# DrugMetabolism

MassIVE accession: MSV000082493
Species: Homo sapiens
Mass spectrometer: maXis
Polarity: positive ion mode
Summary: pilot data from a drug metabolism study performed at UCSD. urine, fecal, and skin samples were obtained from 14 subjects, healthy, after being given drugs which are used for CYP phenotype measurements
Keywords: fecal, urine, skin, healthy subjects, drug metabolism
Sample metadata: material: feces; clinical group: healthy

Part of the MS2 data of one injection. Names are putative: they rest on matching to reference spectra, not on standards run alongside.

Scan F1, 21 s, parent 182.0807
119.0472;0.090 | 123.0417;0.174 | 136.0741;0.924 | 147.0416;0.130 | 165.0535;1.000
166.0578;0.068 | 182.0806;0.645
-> C9H11NO3, seen as [M+H]+. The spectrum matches Tyrosine, c1(CC(N)C(=O)O)ccc(O)cc1 (MSI level 2). Compound class: Carboxylic acids and derivatives.
Peak formulas, by exact mass: 119.0472 C8H7O+; 136.0741 C8H10NO+; 165.0535 C9H9O3+; 182.0806 precursor

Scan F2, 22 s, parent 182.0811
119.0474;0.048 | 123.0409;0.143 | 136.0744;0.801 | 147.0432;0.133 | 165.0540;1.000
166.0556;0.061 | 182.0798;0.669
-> Tyrosine, C9H11NO3, [M+H]+, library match (level 2). SMILES NC(Cc1ccc(O)cc1)C(=O)O.
Peak formulas, by exact mass: 119.0474 C8H7O+; 136.0744 C8H10NO+; 147.0432 C9H7O2+; 165.0540 C9H9O3+; 182.0798 precursor

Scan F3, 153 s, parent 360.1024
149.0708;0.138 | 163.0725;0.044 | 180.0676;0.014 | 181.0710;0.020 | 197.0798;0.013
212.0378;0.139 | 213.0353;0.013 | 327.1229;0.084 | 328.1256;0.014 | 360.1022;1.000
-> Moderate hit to Omeprazole sulfide 5-carboxylic acid, COc1ccc2[nH]c(SCc3ncc(C(=O)O)c(OC)c3C)nc2c1; C17H17N3O4S as [M+H]+. The formula is firmer than the structure.
Peak formulas, by exact mass: 149.0708 C8H9N2O+; 212.0378 C9H10NO3S+; 360.1022 precursor

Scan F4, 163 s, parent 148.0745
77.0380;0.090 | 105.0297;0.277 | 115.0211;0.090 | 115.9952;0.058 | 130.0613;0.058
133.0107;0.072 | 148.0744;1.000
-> Unassigned.

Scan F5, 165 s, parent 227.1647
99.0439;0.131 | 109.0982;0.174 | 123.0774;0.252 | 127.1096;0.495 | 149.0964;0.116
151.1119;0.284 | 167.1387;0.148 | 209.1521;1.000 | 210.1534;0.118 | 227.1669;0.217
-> C13H23O3+; most likely C13H22O3 as [M+H]+. No structure assigned.
Peak formulas, by exact mass: 99.0439 C5H7O2+; 127.1096 C8H15O+; 149.0964 C10H13O+; 151.1119 C10H15O+; 209.1521 C13H21O2+

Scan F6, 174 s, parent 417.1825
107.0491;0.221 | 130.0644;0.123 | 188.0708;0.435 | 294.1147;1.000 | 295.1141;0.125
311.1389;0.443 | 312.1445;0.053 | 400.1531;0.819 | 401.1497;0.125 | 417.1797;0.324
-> C25H25N2O4+; most likely C25H24N2O4 as [M+H]+. No structure assigned.
Peak formulas, by exact mass: 107.0491 C7H7O+; 130.0644 C9H8N+; 188.0708 C11H10NO2+; 400.1531 C25H22NO4+; 401.1497 C24H21N2O4+; 417.1797 precursor

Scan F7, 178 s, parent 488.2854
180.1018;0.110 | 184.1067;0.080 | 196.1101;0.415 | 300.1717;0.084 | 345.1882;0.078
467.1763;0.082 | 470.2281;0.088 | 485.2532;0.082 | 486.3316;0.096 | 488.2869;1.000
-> Not annotated.

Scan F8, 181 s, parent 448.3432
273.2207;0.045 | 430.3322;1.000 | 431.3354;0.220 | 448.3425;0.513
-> The ion is C27H46NO4+. Likely class: Steroids and steroid derivatives.
Peak formulas, by exact mass: 273.2207 C19H29O+; 430.3322 C27H44NO3+; 448.3425 precursor

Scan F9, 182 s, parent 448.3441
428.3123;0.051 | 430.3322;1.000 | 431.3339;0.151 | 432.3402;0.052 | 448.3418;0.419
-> The ion is C27H46NO4+. Likely class: Steroids and steroid derivatives.
Peak formulas, by exact mass: 430.3322 C27H44NO3+; 448.3418 precursor

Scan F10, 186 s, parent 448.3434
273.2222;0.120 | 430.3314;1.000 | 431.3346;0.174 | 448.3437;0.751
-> The ion is C27H46NO4+. Likely class: Steroids and steroid derivatives.
Peak formulas, by exact mass: 273.2222 C19H29O+; 430.3314 C27H44NO3+; 448.3437 precursor

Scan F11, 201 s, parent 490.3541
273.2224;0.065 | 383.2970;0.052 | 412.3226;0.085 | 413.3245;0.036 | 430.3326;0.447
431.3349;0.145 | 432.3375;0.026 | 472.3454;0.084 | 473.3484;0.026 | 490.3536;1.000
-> C29H48NO5+; most likely C29H47NO5 as [M+H]+. No structure assigned. Likely class: Steroids and steroid derivatives.
Possible structures for C29H47NO5 [M+H]+ (probability): CC(=O)OC1CC(CO)CNC12OC1CC3C4CCC5CC(O)CCC5(C)C4CCC3(C)C1C2C (in silico): 17%; none of these: 83%
Peak formulas, by exact mass: 273.2224 C19H29O+; 412.3226 C27H42NO2+; 430.3326 C27H44NO3+; 490.3536 precursor

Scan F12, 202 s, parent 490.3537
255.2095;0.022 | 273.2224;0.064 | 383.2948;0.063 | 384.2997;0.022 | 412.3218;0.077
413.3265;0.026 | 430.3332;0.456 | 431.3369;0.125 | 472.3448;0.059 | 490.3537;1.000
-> C29H48NO5+; most likely C29H47NO5 as [M+H]+. No structure assigned.
Possible structures for C29H47NO5 [M+H]+ (probability): CC(=O)OC1CC(CO)CNC12OC1CC3C4CCC5CC(O)CCC5(C)C4CCC3(C)C1C2C (in silico): 15%; CC(=O)OC1CCC2(C)C(CCC3C2CCC2(C)C3CC3OC4(NCC(CO)CC4O)C(C)C32)C1 (in silico): 3%; none of these: 82%
Peak formulas, by exact mass: 255.2095 C19H27+; 273.2224 C19H29O+; 383.2948 C26H39O2+; 412.3218 C27H42NO2+; 430.3332 C27H44NO3+; 472.3448 C29H46NO4+; 490.3537 precursor

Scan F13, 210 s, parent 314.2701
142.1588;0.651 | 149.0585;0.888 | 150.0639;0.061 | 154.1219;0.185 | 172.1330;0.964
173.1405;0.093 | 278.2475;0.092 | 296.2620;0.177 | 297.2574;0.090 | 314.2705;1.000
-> The ion is C18H36NO3+.
Peak formulas, by exact mass: 142.1588 C9H20N+; 154.1219 C9H16NO+; 172.1330 C9H18NO2+; 278.2475 C18H32NO+; 314.2705 precursor

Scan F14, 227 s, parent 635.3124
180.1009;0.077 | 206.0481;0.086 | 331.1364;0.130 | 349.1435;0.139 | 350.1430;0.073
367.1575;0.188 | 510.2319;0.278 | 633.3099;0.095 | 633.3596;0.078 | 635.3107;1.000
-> Unknown.

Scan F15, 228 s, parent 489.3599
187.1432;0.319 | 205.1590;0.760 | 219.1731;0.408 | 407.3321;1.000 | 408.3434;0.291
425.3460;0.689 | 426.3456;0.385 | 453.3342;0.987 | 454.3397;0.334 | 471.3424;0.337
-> C30H49O5+; most likely C30H48O5 as [M+H]+. No structure assigned. Likely class: Prenol lipids.
Possible structures for C30H48O5 [M+H]+ (probability): euscaphic acid, CC1CCC2(C(=O)O)CCC3(C)C(=CCC4C5(C)CC(O)C(O)C(C)(C)C5CCC43C)C2C1(C)O: 8%; bayogenin, CC1(C)CCC2(C(=O)O)CCC3(C)C(=CCC4C5(C)CC(O)C(O)C(C)(CO)C5CCC43C)C2C1: 6%; Asiatic Acid, CC1CCC2(C(=O)O)CCC3(C)C(=CCC4C5(C)CC(O)C(O)C(C)(CO)C5CCC43C)C2C1C: 6%; Madasiatic acid, CC1CCC2(C(=O)O)CCC3(C)C(=CCC4C5(C)CC(O)C(O)C(C)(C)C5C(O)CC43C)C2C1C: 6%; none of these: 74%
Peak formulas, by exact mass: 205.1590 C14H21O+; 219.1731 C15H23O+; 407.3321 C29H43O+; 453.3342 C30H45O3+; 471.3424 C30H47O4+

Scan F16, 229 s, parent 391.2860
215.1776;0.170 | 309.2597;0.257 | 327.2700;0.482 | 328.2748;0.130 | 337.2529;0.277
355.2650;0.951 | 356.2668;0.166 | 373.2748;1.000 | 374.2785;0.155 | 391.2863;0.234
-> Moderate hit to 12-Ketolithocholic acid, CC(CCC(=O)O)C1CCC2C3CCC4CC(O)CCC4(C)C3CC(=O)C12C; C24H38O4 as [M+H]+. The formula is firmer than the structure. Could also be 3a,7k-chenodeoxy-cholic-acid (CC(CCC(=O)O)C1CCC2C3C(=O)CC4CC(O)CCC4(C)C3CCC12C). Compound class: Lipids and lipid-like molecules > Steroids and steroid derivatives.
Peak formulas, by exact mass: 215.1776 C16H23+; 327.2700 C23H35O+; 337.2529 C24H33O+; 355.2650 C24H35O2+; 373.2748 C24H37O3+; 391.2863 precursor

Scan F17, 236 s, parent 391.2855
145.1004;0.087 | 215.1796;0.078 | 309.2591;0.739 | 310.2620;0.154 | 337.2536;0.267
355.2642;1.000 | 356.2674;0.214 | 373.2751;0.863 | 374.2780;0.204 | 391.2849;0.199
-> Neutral formula C24H38O4 ([M+H]+); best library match 12-Ketolithocholic acid, SMILES CC(CCC(=O)O)C1CCC2C3CCC4CC(O)CCC4(C)C3CC(=O)C12C.
Peak formulas, by exact mass: 145.1004 C11H13+; 215.1796 C16H23+; 309.2591 C23H33+; 337.2536 C24H33O+; 355.2642 C24H35O2+; 373.2751 C24H37O3+; 391.2849 precursor

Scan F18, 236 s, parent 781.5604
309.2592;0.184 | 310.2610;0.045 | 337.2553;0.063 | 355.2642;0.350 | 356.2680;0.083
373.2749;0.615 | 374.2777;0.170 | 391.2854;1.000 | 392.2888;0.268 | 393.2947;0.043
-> The ion is C48H77O8+. Likely class: Steroids and steroid derivatives.
Peak formulas, by exact mass: 309.2592 C23H33+; 337.2553 C17H37O6+; 355.2642 C24H35O2+; 373.2749 C24H37O3+; 391.2854 C24H39O4+

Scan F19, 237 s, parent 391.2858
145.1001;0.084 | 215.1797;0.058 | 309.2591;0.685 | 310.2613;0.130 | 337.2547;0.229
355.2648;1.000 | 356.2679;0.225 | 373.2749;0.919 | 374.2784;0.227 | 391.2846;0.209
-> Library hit: 12-Ketolithocholic acid; C24H38O4; [M+H]+; CC(CCC(=O)O)C1CCC2C3CCC4CC(O)CCC4(C)C3CC(=O)C12C.
Peak formulas, by exact mass: 145.1001 C11H13+; 215.1797 C16H23+; 309.2591 C23H33+; 337.2547 C24H33O+; 355.2648 C24H35O2+; 373.2749 C24H37O3+; 391.2846 precursor

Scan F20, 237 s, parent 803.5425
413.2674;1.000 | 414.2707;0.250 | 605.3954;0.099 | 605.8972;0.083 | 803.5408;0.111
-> The ion is C48H76NaO8+. Likely class: Steroids and steroid derivatives.
Peak formulas, by exact mass: 605.3954 C33H58NaO8+; 803.5408 precursor

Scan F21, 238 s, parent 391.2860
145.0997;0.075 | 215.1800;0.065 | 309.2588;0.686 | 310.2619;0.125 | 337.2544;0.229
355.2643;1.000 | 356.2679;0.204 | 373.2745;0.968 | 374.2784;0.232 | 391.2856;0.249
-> C24H38O4, seen as [M+H]+. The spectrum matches 12-Ketolithocholic acid, CC(CCC(=O)O)C1CCC2C3CCC4CC(O)CCC4(C)C3CC(=O)C12C (MSI level 2). Isomers are not excluded. Compound class: Lipids and lipid-like molecules > Steroids and steroid derivatives.
Peak formulas, by exact mass: 145.0997 C11H13+; 215.1800 C16H23+; 309.2588 C23H33+; 337.2544 C24H33O+; 355.2643 C24H35O2+; 373.2745 C24H37O3+; 391.2856 precursor

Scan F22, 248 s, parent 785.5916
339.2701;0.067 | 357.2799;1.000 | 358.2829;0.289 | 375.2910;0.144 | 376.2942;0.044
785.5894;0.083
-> The ion is C48H81O8+. Likely class: Steroids and steroid derivatives.
Peak formulas, by exact mass: 339.2701 C24H35O+; 357.2799 C24H37O2+; 375.2910 C24H39O3+; 785.5894 precursor

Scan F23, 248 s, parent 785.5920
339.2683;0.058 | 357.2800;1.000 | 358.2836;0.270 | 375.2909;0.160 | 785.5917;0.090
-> The ion is C48H81O8+. Likely class: Steroids and steroid derivatives.
Peak formulas, by exact mass: 339.2683 C24H35O+; 357.2800 C24H37O2+; 375.2909 C24H39O3+; 785.5917 precursor

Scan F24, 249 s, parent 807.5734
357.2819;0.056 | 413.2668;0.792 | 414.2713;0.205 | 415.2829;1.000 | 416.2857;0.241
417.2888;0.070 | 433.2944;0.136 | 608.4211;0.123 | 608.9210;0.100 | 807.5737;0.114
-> The ion is C48H80NaO8+. Likely class: Steroids and steroid derivatives.

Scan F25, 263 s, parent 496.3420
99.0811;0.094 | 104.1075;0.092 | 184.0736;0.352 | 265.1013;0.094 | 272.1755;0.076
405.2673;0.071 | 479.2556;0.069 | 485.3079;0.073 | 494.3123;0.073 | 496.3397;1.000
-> Fragments are those of a lysophosphatidylcholine. Mass fits LPC 16:0, C24H50NO7P, as [M+H]+. The spectrum gives chain length, not branching or attachment site.
Peak formulas, by exact mass: 99.0811 C6H11O+; 104.1075 C5H14NO+; 496.3397 precursor

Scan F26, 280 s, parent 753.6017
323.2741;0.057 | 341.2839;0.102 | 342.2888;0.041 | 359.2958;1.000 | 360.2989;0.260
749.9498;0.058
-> The ion is C48H81O6+.
Peak formulas, by exact mass: 323.2741 C24H35+; 341.2839 C24H37O+; 359.2958 C24H39O2+

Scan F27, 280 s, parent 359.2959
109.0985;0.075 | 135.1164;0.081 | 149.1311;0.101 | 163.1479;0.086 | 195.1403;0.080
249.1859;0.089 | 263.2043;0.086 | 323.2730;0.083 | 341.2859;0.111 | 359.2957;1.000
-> The ion is C24H39O2+. Likely class: Steroids and steroid derivatives.
Peak formulas, by exact mass: 135.1164 C10H15+; 149.1311 C11H17+; 163.1479 C12H19+; 249.1859 C16H25O2+; 323.2730 C24H35+; 341.2859 C24H37O+; 359.2957 precursor

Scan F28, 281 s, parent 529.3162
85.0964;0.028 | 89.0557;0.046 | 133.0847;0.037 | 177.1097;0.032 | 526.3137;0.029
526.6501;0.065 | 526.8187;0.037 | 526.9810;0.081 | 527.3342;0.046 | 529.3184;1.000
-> No annotation.

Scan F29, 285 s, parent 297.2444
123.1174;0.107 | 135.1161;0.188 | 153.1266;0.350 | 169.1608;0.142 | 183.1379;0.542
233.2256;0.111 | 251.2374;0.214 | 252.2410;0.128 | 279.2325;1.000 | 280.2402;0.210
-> The ion is C18H33O3+.
Peak formulas, by exact mass: 123.1174 C9H15+; 135.1161 C10H15+; 153.1266 C10H17O+; 183.1379 C11H19O2+; 233.2256 C17H29+; 251.2374 C17H31O+; 279.2325 C18H31O2+

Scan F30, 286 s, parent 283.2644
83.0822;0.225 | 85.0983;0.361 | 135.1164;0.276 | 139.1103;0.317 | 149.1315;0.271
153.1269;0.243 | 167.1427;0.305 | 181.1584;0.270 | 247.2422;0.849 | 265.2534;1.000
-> The ion is C18H35O2+. Likely class: Fatty Acyls.
Peak formulas, by exact mass: 135.1164 C10H15+; 139.1103 C9H15O+; 149.1315 C11H17+; 153.1269 C10H17O+; 167.1427 C11H19O+; 181.1584 C12H21O+; 247.2422 C18H31+; 265.2534 C18H33O+

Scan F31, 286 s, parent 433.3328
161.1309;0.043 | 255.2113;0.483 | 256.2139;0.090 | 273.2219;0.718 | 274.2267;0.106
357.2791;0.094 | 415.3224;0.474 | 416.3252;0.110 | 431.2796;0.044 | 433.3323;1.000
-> The ion is C27H45O4+.
Peak formulas, by exact mass: 161.1309 C12H17+; 255.2113 C19H27+; 273.2219 C19H29O+; 357.2791 C24H37O2+; 415.3224 C27H43O3+; 433.3323 precursor

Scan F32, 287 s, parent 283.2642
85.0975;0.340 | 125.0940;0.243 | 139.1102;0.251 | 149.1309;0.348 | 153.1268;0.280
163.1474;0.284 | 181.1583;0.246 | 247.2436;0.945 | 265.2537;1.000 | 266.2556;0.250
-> The ion is C18H35O2+.
Peak formulas, by exact mass: 125.0940 C8H13O+; 139.1102 C9H15O+; 149.1309 C11H17+; 153.1268 C10H17O+; 181.1583 C12H21O+; 265.2537 C18H33O+

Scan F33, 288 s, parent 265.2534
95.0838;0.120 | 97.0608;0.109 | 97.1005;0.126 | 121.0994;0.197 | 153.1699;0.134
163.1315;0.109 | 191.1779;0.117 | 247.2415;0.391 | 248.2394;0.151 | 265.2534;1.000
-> The ion is C18H33O+.
Peak formulas, by exact mass: 95.0838 C7H11+; 97.1005 C7H13+; 121.0994 C9H13+; 191.1779 C14H23+; 247.2415 C18H31+; 265.2534 precursor

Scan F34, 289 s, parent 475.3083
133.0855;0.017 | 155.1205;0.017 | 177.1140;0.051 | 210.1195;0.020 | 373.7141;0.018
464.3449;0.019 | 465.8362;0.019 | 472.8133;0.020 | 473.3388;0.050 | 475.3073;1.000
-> Unassigned.

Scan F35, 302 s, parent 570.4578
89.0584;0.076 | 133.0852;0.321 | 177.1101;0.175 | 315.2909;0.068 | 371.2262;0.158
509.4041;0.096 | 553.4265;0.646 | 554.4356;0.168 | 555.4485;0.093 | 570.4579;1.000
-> C29H64NO9+; most likely C29H60O9 as [M+NH4]+. No structure assigned. Likely class: Organooxygen compounds.
Possible structures for C29H60O9 [M+NH4]+ (probability): CCCCCCCCCCCCCOCCOCCOCCOCCOCCOCCOCCOCCO: 33%; CC(C)CCCCCCCCCCOCCOCCOCCOCCOCCOCCOCCOCCO: 7%; none of these: 60%
Peak formulas, by exact mass: 89.0584 C4H9O2+; 133.0852 C6H13O3+; 177.1101 C8H17O4+; 371.2262 C16H35O9+; 509.4041 C27H57O8+; 553.4265 C29H61O9+; 570.4579 precursor

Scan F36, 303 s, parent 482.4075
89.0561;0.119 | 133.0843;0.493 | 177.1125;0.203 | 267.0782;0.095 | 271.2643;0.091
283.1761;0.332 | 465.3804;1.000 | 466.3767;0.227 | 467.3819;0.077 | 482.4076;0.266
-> The ion is C25H56NO7+.
Peak formulas, by exact mass: 283.1761 C12H27O7+; 465.3804 C25H53O7+; 466.3767 C24H52NO7+; 482.4076 precursor

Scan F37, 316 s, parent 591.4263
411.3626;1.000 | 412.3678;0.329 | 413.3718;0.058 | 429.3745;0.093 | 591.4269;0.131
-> C35H59O7+; most likely C35H58O7 as [M+H]+. No structure assigned.
Possible structures for C35H58O7 [M+H]+ (probability): CCC(CCC(C)C1CCC2C3C(=O)C=C4CC(OC5OC(CO)C(O)C(O)C5O)CCC4(C)C3CCC12C)C(C)C: 47%; none of these: 53%
Peak formulas, by exact mass: 411.3626 C29H47O+; 429.3745 C29H49O2+; 591.4269 precursor

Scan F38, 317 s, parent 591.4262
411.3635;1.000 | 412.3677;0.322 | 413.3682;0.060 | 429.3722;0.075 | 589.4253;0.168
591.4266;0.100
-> C35H59O7+; most likely C35H58O7 as [M+H]+. No structure assigned.
Possible structures for C35H58O7 [M+H]+ (probability): CCC(CCC(C)C1CCC2C3C(=O)C=C4CC(OC5OC(CO)C(O)C(O)C5O)CCC4(C)C3CCC12C)C(C)C: 47%; none of these: 53%
Peak formulas, by exact mass: 411.3635 C29H47O+; 429.3722 C29H49O2+; 591.4266 precursor

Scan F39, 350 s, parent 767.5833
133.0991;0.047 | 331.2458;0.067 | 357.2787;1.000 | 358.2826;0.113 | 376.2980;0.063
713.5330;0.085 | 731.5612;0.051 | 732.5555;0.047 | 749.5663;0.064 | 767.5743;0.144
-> C48H79O7+; most likely C48H78O7 as [M+H]+. No structure assigned. Likely class: Steroids and steroid derivatives.
Possible structures for C48H78O7 [M+H]+ (probability): CC(CCC(=O)OC1CCC2(C)C(C1)CC(O)C1C2CCC2(C)C(C(C)CCC(=O)O)CCC12)C1CCC2C3C(O)CC4CC(O)CCC4(C)C3CCC12C: 22%; CC(CCC(=O)OC1CCC2(C)C(CCC3C2CC(O)C2(C)C(C(C)CCC(=O)O)CCC32)C1)C1CCC2C3CCC4CC(O)CCC4(C)C3CC(O)C12C: 7%; CC(CCC(=O)OC1CCC2(C)C(C1)CC(O)C1C2CC(O)C2(C)C(C(C)CCC(=O)O)CCC12)C1CCC2C3CCC4CC(O)CCC4(C)C3CCC12C: 6%; CC(CCC(=O)OC1CCC2(C)C(CCC3C2CC(O)C2(C)C(C(C)CCC(=O)O)CCC32)C1)C1CCC2C3C(O)CC4CC(O)CCC4(C)C3CCC12C: 3%; none of these: 62%
Peak formulas, by exact mass: 133.0991 C10H13+; 331.2458 C18H35O5+; 357.2787 C24H37O2+; 713.5330 C44H73O7+; 731.5612 C48H75O5+; 749.5663 C48H77O6+; 767.5743 precursor

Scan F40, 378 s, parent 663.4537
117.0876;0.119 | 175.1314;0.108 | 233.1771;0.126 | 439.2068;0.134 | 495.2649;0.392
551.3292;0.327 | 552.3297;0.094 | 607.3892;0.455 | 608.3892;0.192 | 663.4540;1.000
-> [M+H]+ of C42H63O4P. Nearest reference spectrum Tris(2,4-di-tert-butylphenyl)phosphate, CC(C)(C)c1ccc(OP(=O)(Oc2ccc(C(C)(C)C)cc2C(C)(C)C)Oc2ccc(C(C)(C)C)cc2C(C)(C)C)c(C(C)(C)C)c1; the fit is partial, so an isomer is as likely.
Peak formulas, by exact mass: 495.2649 C30H40O4P+; 551.3292 C34H48O4P+; 607.3892 C38H56O4P+; 663.4540 precursor

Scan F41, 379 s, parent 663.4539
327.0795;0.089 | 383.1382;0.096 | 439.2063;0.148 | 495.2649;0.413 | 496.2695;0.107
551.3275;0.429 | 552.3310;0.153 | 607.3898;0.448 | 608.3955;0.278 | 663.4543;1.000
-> Neutral formula C42H63O4P ([M+H]+); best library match Tris(2,4-di-tert-butylphenyl)phosphate, SMILES CC(C)(C)c1cc(C(C)(C)C)ccc1OP(=O)(Oc1ccc(C(C)(C)C)cc1C(C)(C)C)Oc1ccc(C(C)(C)C)cc1C(C)(C)C.
Peak formulas, by exact mass: 383.1382 C22H24O4P+; 495.2649 C30H40O4P+; 551.3275 C34H48O4P+; 607.3898 C38H56O4P+; 663.4543 precursor
